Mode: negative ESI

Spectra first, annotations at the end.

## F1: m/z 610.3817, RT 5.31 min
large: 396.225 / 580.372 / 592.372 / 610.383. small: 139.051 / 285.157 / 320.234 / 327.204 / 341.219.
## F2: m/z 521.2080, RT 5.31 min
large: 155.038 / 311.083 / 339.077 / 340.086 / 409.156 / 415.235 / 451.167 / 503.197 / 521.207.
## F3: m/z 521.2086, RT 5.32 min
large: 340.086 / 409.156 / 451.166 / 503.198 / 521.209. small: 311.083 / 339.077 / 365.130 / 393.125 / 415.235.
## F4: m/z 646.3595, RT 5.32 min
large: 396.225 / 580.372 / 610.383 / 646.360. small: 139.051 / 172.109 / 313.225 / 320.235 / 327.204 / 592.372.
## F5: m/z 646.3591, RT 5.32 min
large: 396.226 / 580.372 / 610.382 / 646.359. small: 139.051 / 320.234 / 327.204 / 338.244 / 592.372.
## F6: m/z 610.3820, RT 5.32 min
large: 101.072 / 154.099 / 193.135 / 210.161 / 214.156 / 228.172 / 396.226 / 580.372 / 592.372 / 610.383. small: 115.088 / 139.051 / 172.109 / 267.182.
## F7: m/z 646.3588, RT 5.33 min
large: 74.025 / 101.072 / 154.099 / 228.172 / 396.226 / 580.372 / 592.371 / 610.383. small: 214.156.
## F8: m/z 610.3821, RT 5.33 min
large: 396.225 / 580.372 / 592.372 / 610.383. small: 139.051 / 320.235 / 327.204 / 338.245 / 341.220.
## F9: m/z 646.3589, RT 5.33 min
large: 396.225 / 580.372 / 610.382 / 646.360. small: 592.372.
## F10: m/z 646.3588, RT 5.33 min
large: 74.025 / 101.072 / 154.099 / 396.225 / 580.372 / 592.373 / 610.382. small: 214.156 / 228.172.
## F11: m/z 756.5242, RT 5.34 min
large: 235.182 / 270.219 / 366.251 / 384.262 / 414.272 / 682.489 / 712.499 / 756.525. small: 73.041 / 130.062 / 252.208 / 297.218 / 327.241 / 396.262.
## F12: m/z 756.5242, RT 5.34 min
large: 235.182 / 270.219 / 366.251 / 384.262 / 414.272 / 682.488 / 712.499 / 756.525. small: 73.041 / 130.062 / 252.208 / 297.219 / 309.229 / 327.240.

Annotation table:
F1 (610.3817): Ion formula C30H52N5O8-; adduct and structure open.
Peaks:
  139.051 = C6H7N2O2-
  320.234 = C18H30N3O2-
  327.204 = C15H27N4O4-
  396.225 = C18H30N5O5-
  580.372 = C29H50N5O7- (CH2O lost)
  592.372 = C30H50N5O7- (H2O lost)
  610.383 = C30H52N5O8- precursor
F2 (521.2080): Ion formula C32H29N2O5-; adduct and structure open. (p = 0.99).
Peaks:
  311.083 = C20H11N2O2-
  339.077 = C21H11N2O3-
  340.086 = C21H12N2O3-•
  409.156 = C26H21N2O3-
  451.167 = C28H23N2O4- (C4H6O lost)
  503.197 = C32H27N2O4- (H2O lost)
  521.207 = C32H29N2O5- precursor
F3 (521.2086): Ion formula C32H29N2O5-; adduct and structure open. (p = 0.96).
Peaks:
  311.083 = C20H11N2O2-
  339.077 = C21H11N2O3-
  340.086 = C21H12N2O3-•
  365.130 = C24H17N2O2-
  393.125 = C25H17N2O3-
  409.156 = C26H21N2O3-
  451.166 = C28H23N2O4- (C4H6O lost)
  503.198 = C32H27N2O4- (H2O lost)
  521.209 = C32H29N2O5- precursor
F4 (646.3595): Likely formula C30H53N5O8 ([M+Cl]-, ion C30H53ClN5O8-).
Peaks:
  139.051 = C6H7N2O2-
  172.109 = C7H14N3O2-
  313.225 = C15H29N4O3-
  320.235 = C18H30N3O2-
  327.204 = C15H27N4O4-
  396.225 = C18H30N5O5-
  580.372 = C29H50N5O7- (CH3ClO lost)
  592.372 = C30H50N5O7- (H3ClO lost)
  610.383 = C30H52N5O8- (HCl lost)
  646.360 = C30H53ClN5O8- precursor
F5 (646.3591): Likely formula C30H53N5O8 ([M+Cl]-, ion C30H53ClN5O8-). (p = 0.99).
Peaks:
  139.051 = C6H7N2O2-
  320.234 = C18H30N3O2-
  327.204 = C15H27N4O4-
  338.244 = C18H32N3O3-
  396.226 = C18H30N5O5-
  580.372 = C29H50N5O7- (CH3ClO lost)
  592.372 = C30H50N5O7- (H3ClO lost)
  610.382 = C30H52N5O8- (HCl lost)
  646.359 = C30H53ClN5O8- precursor
F6 (610.3820): Ion formula C30H52N5O8-; adduct and structure open. Class: Peptidomimetics. (p = 0.99).
Peaks:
  101.072 = C4H9N2O-
  115.088 = C5H11N2O-
  139.051 = C6H7N2O2-
  154.099 = C7H12N3O-
  172.109 = C7H14N3O2-
  193.135 = C11H17N2O-
  210.161 = C11H20N3O-
  214.156 = C10H20N3O2-
  228.172 = C11H22N3O2-
  396.226 = C18H30N5O5-
  580.372 = C29H50N5O7- (CH2O lost)
  592.372 = C30H50N5O7- (H2O lost)
  610.383 = C30H52N5O8- precursor
F7 (646.3588): Likely formula C30H53N5O8 ([M+Cl]-, ion C30H53ClN5O8-). Class: Peptidomimetics.
Peaks:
  74.025 = C2H4NO2-
  101.072 = C4H9N2O-
  154.099 = C7H12N3O-
  214.156 = C10H20N3O2-
  228.172 = C11H22N3O2-
  396.226 = C18H30N5O5-
  580.372 = C29H50N5O7- (CH3ClO lost)
  592.371 = C30H50N5O7- (H3ClO lost)
  610.383 = C30H52N5O8- (HCl lost)
F8 (610.3821): Ion formula C30H52N5O8-; adduct and structure open.
Peaks:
  139.051 = C6H7N2O2-
  320.235 = C18H30N3O2-
  327.204 = C15H27N4O4-
  338.245 = C18H32N3O3-
  341.220 = C16H29N4O4-
  396.225 = C18H30N5O5-
  580.372 = C29H50N5O7- (CH2O lost)
  592.372 = C30H50N5O7- (H2O lost)
  610.383 = C30H52N5O8- precursor
F9 (646.3589): Likely formula C30H53N5O8 ([M+Cl]-, ion C30H53ClN5O8-).
Peaks:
  396.225 = C18H30N5O5-
  580.372 = C29H50N5O7- (CH3ClO lost)
  592.372 = C30H50N5O7- (H3ClO lost)
  610.382 = C30H52N5O8- (HCl lost)
  646.360 = C30H53ClN5O8- precursor
F10 (646.3588): Likely formula C30H53N5O8 ([M+Cl]-, ion C30H53ClN5O8-). Class: Peptidomimetics.
Peaks:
  74.025 = C2H4NO2-
  101.072 = C4H9N2O-
  154.099 = C7H12N3O-
  214.156 = C10H20N3O2-
  228.172 = C11H22N3O2-
  396.225 = C18H30N5O5-
  580.372 = C29H50N5O7- (CH3ClO lost)
  592.373 = C30H50N5O7- (H3ClO lost)
  610.382 = C30H52N5O8- (HCl lost)
F11 (756.5242): Ion formula C37H70N7O9-; adduct and structure open. (p = 0.95).
Peaks:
  73.041 = C2H5N2O-
  130.062 = C4H8N3O2-
  235.182 = C14H23N2O-
  252.208 = C14H26N3O-
  270.219 = C14H28N3O2-
  297.218 = C16H29N2O3-
  327.241 = C16H31N4O3-
  366.251 = C18H32N5O3-
  384.262 = C18H34N5O4-
  396.262 = C19H34N5O4-
  414.272 = C19H36N5O5-
  682.489 = C34H64N7O7- (C3H6O2 lost)
  712.499 = C35H66N7O8- (C2H4O lost)
  756.525 = C37H70N7O9- precursor
F12 (756.5242): Ion formula C37H70N7O9-; adduct and structure open.
Peaks:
  73.041 = C2H5N2O-
  130.062 = C4H8N3O2-
  235.182 = C14H23N2O-
  252.208 = C14H26N3O-
  270.219 = C14H28N3O2-
  297.219 = C16H29N2O3-
  309.229 = C16H29N4O2-
  327.240 = C16H31N4O3-
  366.251 = C18H32N5O3-
  384.262 = C18H34N5O4-
  414.272 = C19H36N5O5-
  682.488 = C34H64N7O7- (C3H6O2 lost)
  712.499 = C35H66N7O8- (C2H4O lost)
  756.525 = C37H70N7O9- precursor
